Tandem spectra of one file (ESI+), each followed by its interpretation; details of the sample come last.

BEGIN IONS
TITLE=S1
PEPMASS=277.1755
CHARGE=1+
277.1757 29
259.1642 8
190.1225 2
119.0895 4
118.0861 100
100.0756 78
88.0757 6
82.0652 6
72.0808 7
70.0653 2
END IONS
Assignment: Likely formula C12H24N2O5 ([M+H]+, ion C12H25N2O5+). RT = 43 s.
Peaks:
- 72.0808: C4H10N+
- 82.0652: C5H8N+
- 88.0757: C4H10NO+
- 100.0756: C5H10NO+
- 118.0861: C5H12NO2+
- 259.1642: C12H23N2O4+
- 277.1757: C12H25N2O5+ precursor

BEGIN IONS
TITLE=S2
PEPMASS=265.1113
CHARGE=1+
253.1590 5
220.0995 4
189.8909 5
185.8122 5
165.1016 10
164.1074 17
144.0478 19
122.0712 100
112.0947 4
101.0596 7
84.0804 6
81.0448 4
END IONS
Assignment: The ion is C12H17N4OS+. Likely class: Diazines. RT = 45 s.
Peaks:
- 84.0804: C5H10N+
- 122.0712: C6H8N3+
- 144.0478: C6H10NOS+
- 164.1074: C10H14NO+
- 165.1016: C9H13N2O+

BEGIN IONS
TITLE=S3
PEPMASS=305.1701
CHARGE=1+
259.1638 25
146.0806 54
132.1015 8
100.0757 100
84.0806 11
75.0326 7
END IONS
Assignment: Likely formula C13H24N2O6 ([M+H]+, ion C13H25N2O6+). Likely class: Carboxylic acids and derivatives. RT = 58 s.
Possible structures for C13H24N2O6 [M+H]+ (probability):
- 5% CCC(C)C(NC(=O)C(NC(C)C(=O)O)C(C)O)C(=O)O (in silico)
- 5% CCC(C)C(NC(=O)C(C)NC(C(=O)O)C(C)O)C(=O)O (in silico)
- 90% other
Peaks:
- 84.0806: C5H10N+
- 100.0757: C5H10NO+
- 132.1015: C6H14NO2+
- 146.0806: C6H12NO3+
- 259.1638: C12H23N2O4+

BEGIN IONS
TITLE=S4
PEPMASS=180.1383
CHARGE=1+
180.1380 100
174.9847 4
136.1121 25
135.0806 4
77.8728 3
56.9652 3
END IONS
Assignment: The ion is C11H18NO+. RT = 62 s.
Peaks:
- 135.0806: C9H11O+
- 136.1121: C9H14N+
- 180.1380: C11H18NO+ precursor

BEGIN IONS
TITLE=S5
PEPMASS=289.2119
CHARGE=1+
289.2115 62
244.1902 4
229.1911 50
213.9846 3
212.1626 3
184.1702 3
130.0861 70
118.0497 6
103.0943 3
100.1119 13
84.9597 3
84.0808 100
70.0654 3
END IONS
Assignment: Likely formula C14H28N2O4 ([M+H]+, ion C14H29N2O4+). RT = 63 s.
Peaks:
- 84.0808: C5H10N+
- 100.1119: C6H14N+
- 118.0497: C4H8NO3+
- 130.0861: C6H12NO2+
- 229.1911: C12H25N2O2+
- 289.2115: C14H29N2O4+ precursor

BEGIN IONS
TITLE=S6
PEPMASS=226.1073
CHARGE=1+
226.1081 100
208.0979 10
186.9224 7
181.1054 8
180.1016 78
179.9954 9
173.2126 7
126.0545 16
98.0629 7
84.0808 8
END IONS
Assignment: The ion is C11H16NO4+. RT = 71 s.
Possible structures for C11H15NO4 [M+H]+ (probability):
- 12% CC(C(=O)O)N1C(=O)C2CCCCC2C1=O
- 6% Furoyl-leucine, CC(C)CC(NC(=O)c1ccco1)C(=O)O
- 82% other
Peaks:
- 84.0808: C5H10N+
- 126.0545: C6H8NO2+
- 180.1016: C10H14NO2+
- 226.1081: C11H16NO4+ precursor

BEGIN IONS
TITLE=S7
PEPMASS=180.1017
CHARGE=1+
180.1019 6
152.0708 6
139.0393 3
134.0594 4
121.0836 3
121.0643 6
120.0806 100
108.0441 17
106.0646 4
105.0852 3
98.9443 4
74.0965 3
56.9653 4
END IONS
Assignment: Likely formula C10H13NO2 ([M+H]+, ion C10H14NO2+). RT = 80 s.
Possible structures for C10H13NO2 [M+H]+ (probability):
- 6% N-[4-(2-hydroxyethyl)phenyl]acetamide, CC(=O)Nc1ccc(CCO)cc1
- 4% Methyl l-phenylalaninate, COC(=O)C(N)Cc1ccccc1
- 90% other
Peaks:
- 106.0646: C7H8N+
- 108.0441: C6H6NO+
- 120.0806: C8H10N+
- 121.0643: C8H9O+
- 152.0708: C8H10NO2+
- 180.1019: C10H14NO2+ precursor

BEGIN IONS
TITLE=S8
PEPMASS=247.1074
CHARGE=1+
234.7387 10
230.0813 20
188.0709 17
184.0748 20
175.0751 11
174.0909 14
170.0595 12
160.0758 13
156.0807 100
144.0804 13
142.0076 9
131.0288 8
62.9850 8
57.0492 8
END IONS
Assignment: Likely formula C13H14N2O3 ([M+H]+, ion C13H15N2O3+). RT = 86 s.
Possible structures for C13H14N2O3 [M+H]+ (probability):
- 36% O=C(O)C1Cc2c([nH]c3ccccc23)C(CO)N1
- 4% N-Acetyltryptophan, CC(=O)NC(Cc1c[nH]c2ccccc12)C(=O)O
- 60% other
Peaks:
- 144.0804: C10H10N+
- 156.0807: C11H10N+
- 160.0758: C10H10NO+
- 170.0595: C11H8NO+
- 174.0909: C11H12NO+
- 175.0751: C11H11O2+
- 184.0748: C12H10NO+
- 188.0709: C11H10NO2+
- 230.0813: C13H12NO3+

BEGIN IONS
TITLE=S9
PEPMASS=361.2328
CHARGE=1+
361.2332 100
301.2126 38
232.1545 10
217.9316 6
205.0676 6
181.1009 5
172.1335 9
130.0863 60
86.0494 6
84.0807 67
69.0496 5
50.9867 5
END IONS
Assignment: Likely formula C17H32N2O6 ([M+H]+, ion C17H33N2O6+). Likely class: Carboxylic acids and derivatives. RT = 103 s.
Peaks:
- 84.0807: C5H10N+
- 130.0863: C6H12NO2+
- 172.1335: C9H18NO2+
- 181.1009: C14H13+
- 232.1545: C11H22NO4+
- 301.2126: C15H29N2O4+
- 361.2332: C17H33N2O6+ precursor

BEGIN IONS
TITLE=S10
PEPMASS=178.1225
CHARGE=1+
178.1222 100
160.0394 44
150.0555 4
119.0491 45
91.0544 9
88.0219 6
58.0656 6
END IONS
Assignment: The ion is C11H16NO+. RT = 110 s.
Possible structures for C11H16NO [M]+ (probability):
- 52% trimethyl(phenacyl)azanium, C[N+](C)(C)CC(=O)c1ccccc1
- 48% other
Peaks:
- 58.0656: C3H8N+
- 91.0544: C7H7+
- 119.0491: C8H7O+
- 178.1222: C11H16NO+ precursor

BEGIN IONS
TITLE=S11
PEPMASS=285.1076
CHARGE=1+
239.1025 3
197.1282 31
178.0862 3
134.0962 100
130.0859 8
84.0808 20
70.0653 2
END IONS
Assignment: Best formula C12H16N2O6 as [M+H]+; not identified further. RT = 112 s.
Peaks:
- 84.0808: C5H10N+
- 130.0859: C6H12NO2+
- 134.0962: C9H12N+
- 197.1282: C10H17N2O2+

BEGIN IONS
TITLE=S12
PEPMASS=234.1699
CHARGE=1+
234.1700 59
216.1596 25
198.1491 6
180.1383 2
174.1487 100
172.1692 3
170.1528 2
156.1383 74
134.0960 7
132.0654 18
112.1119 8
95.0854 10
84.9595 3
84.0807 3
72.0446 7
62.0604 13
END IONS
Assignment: Likely formula C11H23NO4 ([M+H]+, ion C11H24NO4+). RT = 114 s.
Possible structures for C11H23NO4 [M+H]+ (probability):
- 10% CCCCCC(O)C(CC(=O)O)NCCO (in silico)
- 90% other
Peaks:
- 62.0604: C2H8NO+
- 72.0446: C3H6NO+
- 95.0854: C7H11+
- 112.1119: C7H14N+
- 132.0654: C5H10NO3+
- 134.0960: C9H12N+
- 156.1383: C9H18NO+
- 174.1487: C9H20NO2+
- 198.1491: C11H20NO2+
- 216.1596: C11H22NO3+
- 234.1700: C11H24NO4+ precursor

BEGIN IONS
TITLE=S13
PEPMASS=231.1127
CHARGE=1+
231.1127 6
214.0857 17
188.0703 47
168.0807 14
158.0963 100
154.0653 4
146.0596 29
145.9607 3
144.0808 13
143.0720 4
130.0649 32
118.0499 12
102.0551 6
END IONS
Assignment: [M+H]+, C13H14N2O2, CC1NC(C(=O)O)Cc2c1[nH]c1ccccc21, Tetrahydroharman-3-carboxylic acid [level 2]. RT = 115 s.
Peaks:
- 102.0551: C4H8NO2+
- 130.0649: C9H8N+ indolylmethyl (quinolinium)
- 144.0808: C10H10N+
- 146.0596: C9H8NO+
- 154.0653: C11H8N+
- 158.0963: C11H12N+
- 168.0807: C12H10N+
- 188.0703: C11H10NO2+
- 214.0857: C13H12NO2+
- 231.1127: C13H15N2O2+ precursor

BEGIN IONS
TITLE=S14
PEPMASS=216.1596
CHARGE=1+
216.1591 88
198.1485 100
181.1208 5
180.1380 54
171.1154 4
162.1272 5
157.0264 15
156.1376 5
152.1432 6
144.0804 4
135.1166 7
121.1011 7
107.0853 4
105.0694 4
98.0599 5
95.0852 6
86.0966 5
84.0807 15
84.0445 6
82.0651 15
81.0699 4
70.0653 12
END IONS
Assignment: Likely formula C11H21NO3 ([M+H]+, ion C11H22NO3+). RT = 125 s.
Peaks:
- 70.0653: C4H8N+
- 81.0699: C6H9+
- 82.0651: C5H8N+
- 84.0445: C4H6NO+
- 84.0807: C5H10N+
- 86.0966: C5H12N+
- 95.0852: C7H11+
- 98.0599: C5H8NO+
- 105.0694: C8H9+
- 107.0853: C8H11+
- 121.1011: C9H13+
- 135.1166: C10H15+
- 152.1432: C10H18N+
- 156.1376: C9H18NO+
- 162.1272: C11H16N+
- 180.1380: C11H18NO+
- 198.1485: C11H20NO2+
- 216.1591: C11H22NO3+ precursor

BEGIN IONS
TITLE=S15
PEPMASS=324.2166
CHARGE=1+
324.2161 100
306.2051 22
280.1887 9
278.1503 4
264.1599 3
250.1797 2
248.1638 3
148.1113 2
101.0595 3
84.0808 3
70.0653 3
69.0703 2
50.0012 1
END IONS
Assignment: The ion is C18H30NO4+. RT = 128 s.
Peaks:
- 69.0703: C5H9+
- 70.0653: C4H8N+
- 84.0808: C5H10N+
- 101.0595: C5H9O2+
- 148.1113: C10H14N+
- 248.1638: C15H22NO2+
- 250.1797: C15H24NO2+
- 264.1599: C15H22NO3+
- 278.1503: C16H22O4+•
- 306.2051: C18H28NO3+
- 324.2161: C18H30NO4+ precursor

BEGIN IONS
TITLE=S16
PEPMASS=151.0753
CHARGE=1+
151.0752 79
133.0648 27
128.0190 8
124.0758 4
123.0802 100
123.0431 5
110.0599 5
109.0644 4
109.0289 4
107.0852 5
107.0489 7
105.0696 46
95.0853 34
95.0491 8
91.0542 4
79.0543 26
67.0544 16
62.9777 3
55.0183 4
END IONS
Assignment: The ion is C9H11O2+. RT = 128 s.
Possible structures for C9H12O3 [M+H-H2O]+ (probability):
- 12% 4-(cyclopenten-1-yl)-4-oxobutanoic acid, O=C(O)CCC(=O)C1=CCCC1
- 8% 3-(4-oxocyclohex-2-en-1-yl)propanoic acid, O=C(O)CCC1C=CC(=O)CC1
- 80% other
Peaks:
- 67.0544: C5H7+
- 79.0543: C6H7+
- 91.0542: C7H7+
- 95.0491: C6H7O+
- 95.0853: C7H11+
- 105.0696: C8H9+
- 107.0489: C7H7O+
- 107.0852: C8H11+
- 109.0644: C7H9O+
- 123.0431: C7H7O2+
- 123.0802: C8H11O+
- 133.0648: C9H9O+
- 151.0752: C9H11O2+ precursor

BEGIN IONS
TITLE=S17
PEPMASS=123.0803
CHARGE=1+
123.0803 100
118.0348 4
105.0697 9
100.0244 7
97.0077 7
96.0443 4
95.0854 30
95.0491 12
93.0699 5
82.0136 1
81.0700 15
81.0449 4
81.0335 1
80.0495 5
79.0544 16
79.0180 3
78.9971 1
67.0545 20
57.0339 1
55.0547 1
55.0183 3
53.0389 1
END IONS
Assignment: The ion is C8H11O+. RT = 128 s.
Peaks:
- 55.0183: C3H3O+
- 57.0339: C3H5O+
- 67.0545: C5H7+
- 79.0180: C5H3O+
- 79.0544: C6H7+
- 81.0335: C5H5O+
- 81.0700: C6H9+
- 93.0699: C7H9+
- 95.0491: C6H7O+
- 95.0854: C7H11+
- 105.0697: C8H9+
- 123.0803: C8H11O+ precursor

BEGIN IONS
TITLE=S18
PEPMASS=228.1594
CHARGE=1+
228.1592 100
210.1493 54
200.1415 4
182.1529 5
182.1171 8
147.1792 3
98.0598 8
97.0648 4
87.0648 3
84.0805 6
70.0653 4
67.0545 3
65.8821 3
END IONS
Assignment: The ion is C12H22NO3+. RT = 132 s.
Peaks:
- 67.0545: C5H7+
- 70.0653: C4H8N+
- 84.0805: C5H10N+
- 97.0648: C6H9O+
- 98.0598: C5H8NO+
- 182.1171: C10H16NO2+
- 182.1529: C11H20NO+
- 210.1493: C12H20NO2+
- 228.1592: C12H22NO3+ precursor

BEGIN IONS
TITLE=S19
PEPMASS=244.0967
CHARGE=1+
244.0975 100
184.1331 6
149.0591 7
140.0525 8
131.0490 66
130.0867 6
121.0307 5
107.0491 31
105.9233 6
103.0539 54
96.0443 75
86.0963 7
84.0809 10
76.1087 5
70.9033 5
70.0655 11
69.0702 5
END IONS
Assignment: The ion is C14H14NO3+. RT = 133 s.
Possible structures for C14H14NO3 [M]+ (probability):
- 30% 2-(3-hydroxypyridin-1-ium-1-yl)-3-phenylpropanoate, O=C(O)C(Cc1ccccc1)[n+]1cccc(O)c1
- 70% other
Peaks:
- 69.0702: C5H9+
- 70.0655: C4H8N+
- 96.0443: C5H6NO+
- 103.0539: C8H7+
- 107.0491: C7H7O+
- 131.0490: C9H7O+
- 149.0591: C9H9O2+
- 244.0975: C14H14NO3+ precursor

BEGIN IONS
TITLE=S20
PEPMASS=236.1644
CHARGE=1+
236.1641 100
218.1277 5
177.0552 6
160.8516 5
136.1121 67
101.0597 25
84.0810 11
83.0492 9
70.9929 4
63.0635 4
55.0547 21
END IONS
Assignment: The ion is C14H22NO2+. RT = 133 s.
Peaks:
- 55.0547: C4H7+
- 83.0492: C5H7O+
- 84.0810: C5H10N+
- 101.0597: C5H9O2+
- 136.1121: C9H14N+
- 236.1641: C14H22NO2+ precursor

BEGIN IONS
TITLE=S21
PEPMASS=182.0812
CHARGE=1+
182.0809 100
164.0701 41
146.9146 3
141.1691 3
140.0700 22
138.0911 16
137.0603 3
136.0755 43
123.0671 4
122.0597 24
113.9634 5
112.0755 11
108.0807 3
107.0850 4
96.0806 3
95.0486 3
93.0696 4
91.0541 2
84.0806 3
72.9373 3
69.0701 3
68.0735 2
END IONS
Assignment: Likely formula C9H11NO3 ([M+H]+, ion C9H12NO3+). RT = 133 s.
Peaks:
- 69.0701: C5H9+
- 84.0806: C5H10N+
- 91.0541: C7H7+
- 93.0696: C7H9+
- 95.0486: C6H7O+
- 96.0806: C6H10N+
- 107.0850: C8H11+
- 108.0807: C7H10N+
- 112.0755: C6H10NO+
- 122.0597: C7H8NO+
- 136.0755: C8H10NO+
- 137.0603: C8H9O2+
- 138.0911: C8H12NO+
- 140.0700: C7H10NO2+
- 164.0701: C9H10NO2+
- 182.0809: C9H12NO3+ precursor

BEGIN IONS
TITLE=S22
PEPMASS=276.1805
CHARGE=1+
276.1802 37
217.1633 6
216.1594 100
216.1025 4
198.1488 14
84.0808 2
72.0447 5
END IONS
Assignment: Likely formula C13H25NO5 ([M+H]+, ion C13H26NO5+). RT = 134 s.
Peaks:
- 72.0447: C3H6NO+
- 198.1488: C11H20NO2+
- 216.1594: C11H22NO3+
- 276.1802: C13H26NO5+ precursor

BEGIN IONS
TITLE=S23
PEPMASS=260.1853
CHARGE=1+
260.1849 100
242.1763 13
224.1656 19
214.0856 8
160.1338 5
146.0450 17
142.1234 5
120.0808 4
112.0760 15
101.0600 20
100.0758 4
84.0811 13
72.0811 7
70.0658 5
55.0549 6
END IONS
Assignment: The ion is C13H26NO4+. RT = 136 s.
Peaks:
- 55.0549: C4H7+
- 70.0658: C4H8N+
- 72.0811: C4H10N+
- 84.0811: C5H10N+
- 100.0758: C5H10NO+
- 101.0600: C5H9O2+
- 112.0760: C6H10NO+
- 120.0808: C8H10N+
- 142.1234: C8H16NO+
- 146.0450: C5H8NO4+
- 160.1338: C8H18NO2+
- 260.1849: C13H26NO4+ precursor

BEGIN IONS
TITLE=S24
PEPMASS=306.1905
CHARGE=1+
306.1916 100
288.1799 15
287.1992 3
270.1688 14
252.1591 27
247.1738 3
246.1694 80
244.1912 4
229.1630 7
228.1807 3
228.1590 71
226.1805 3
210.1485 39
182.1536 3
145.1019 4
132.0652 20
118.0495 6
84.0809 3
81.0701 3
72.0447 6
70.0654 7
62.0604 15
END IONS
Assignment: Likely formula C14H27NO6 ([M+H]+, ion C14H28NO6+). RT = 137 s.
Peaks:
- 62.0604: C2H8NO+
- 70.0654: C4H8N+
- 72.0447: C3H6NO+
- 84.0809: C5H10N+
- 118.0495: C4H8NO3+
- 132.0652: C5H10NO3+
- 145.1019: C11H13+
- 182.1536: C11H20NO+
- 210.1485: C12H20NO2+
- 226.1805: C13H24NO2+
- 228.1590: C12H22NO3+
- 244.1912: C13H26NO3+
- 246.1694: C12H24NO4+
- 252.1591: C14H22NO3+
- 270.1688: C14H24NO4+
- 288.1799: C14H26NO5+
- 306.1916: C14H28NO6+ precursor

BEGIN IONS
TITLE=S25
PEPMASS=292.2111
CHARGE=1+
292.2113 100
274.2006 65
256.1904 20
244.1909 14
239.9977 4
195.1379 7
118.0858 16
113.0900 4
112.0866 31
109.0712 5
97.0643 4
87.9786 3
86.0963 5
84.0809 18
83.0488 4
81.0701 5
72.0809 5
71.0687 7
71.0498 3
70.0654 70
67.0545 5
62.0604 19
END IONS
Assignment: Likely formula C14H29NO5 ([M+H]+, ion C14H30NO5+). RT = 140 s.
Peaks:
- 62.0604: C2H8NO+
- 67.0545: C5H7+
- 70.0654: C4H8N+
- 71.0498: C4H7O+
- 72.0809: C4H10N+
- 81.0701: C6H9+
- 83.0488: C5H7O+
- 84.0809: C5H10N+
- 86.0963: C5H12N+
- 97.0643: C6H9O+
- 118.0858: C5H12NO2+
- 195.1379: C12H19O2+
- 244.1909: C13H26NO3+
- 256.1904: C14H26NO3+
- 274.2006: C14H28NO4+
- 292.2113: C14H30NO5+ precursor

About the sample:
Source: Mus musculus
Instrument: Q Exactive
Strain: C57BL/6N
Latitude and longitude as deposited: 42.06 N, 87.67 W
Extract: methanol-water (1:1)
Method: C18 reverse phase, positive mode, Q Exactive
Time: surgery
Treatment: BBS (control)
Material: stool
Sleep: ad libitum
Data set: ONR Primary - Stool
Keywords: sleep, GNPS, ONR, Stool, Metabolomics
